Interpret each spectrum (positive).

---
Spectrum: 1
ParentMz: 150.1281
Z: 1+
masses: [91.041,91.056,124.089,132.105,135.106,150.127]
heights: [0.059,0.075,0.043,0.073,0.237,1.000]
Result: Ion formula C10H16N+; adduct and structure open. (p = 0.96). RT 11.9 min.
Peak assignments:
  91.056: C7H7+ loss of C3H9N
  150.127: C10H16N+ precursor

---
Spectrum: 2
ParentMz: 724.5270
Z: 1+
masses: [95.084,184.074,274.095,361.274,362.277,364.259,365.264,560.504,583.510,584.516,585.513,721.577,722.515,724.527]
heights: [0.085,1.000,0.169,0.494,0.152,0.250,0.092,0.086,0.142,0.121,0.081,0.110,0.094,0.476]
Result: Ion formula C41H75NO7P+; adduct and structure open. Class: Glycerophospholipids. (p = 0.99). RT 12.1 min.
Peak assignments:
  184.074: C5H15NO4P+
  361.274: C23H37O3+
  364.259: C18H39NO4P+
  583.510: C39H67O3+
  584.516: C35H71NO3P+
  724.527: C41H75NO7P+ precursor

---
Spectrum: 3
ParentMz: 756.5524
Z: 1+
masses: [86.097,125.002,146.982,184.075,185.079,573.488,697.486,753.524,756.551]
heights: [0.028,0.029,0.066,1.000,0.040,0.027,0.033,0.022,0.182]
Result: Likely formula C42H78NO8P ([M+H]+, ion C42H79NO8P+). Class: Glycerophospholipids. (p = 0.97). RT 12.8 min.

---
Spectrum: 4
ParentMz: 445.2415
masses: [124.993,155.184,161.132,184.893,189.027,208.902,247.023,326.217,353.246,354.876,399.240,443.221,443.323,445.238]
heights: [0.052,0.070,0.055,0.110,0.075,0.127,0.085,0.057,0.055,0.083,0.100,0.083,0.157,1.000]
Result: No confident match or formula. RT 12.8 min.

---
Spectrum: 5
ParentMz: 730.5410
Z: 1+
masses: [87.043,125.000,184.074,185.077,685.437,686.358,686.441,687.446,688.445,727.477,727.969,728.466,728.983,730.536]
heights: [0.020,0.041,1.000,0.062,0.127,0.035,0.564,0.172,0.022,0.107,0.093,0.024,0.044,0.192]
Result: phosphatidylcholine; PC 32:2; C40H76NO8P; [M+H]+. RT 12.9 min.
Peak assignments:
  125.000: C2H6O4P+
  184.074: C5H15NO4P+
  730.536: C40H77NO8P+ precursor

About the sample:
Source: Mus musculus
MS platform: maXis
Preparation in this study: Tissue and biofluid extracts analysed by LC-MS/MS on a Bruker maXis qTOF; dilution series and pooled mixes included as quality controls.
Treatment: poly I:C, no Streptococcus
Material: fetal brain
Project: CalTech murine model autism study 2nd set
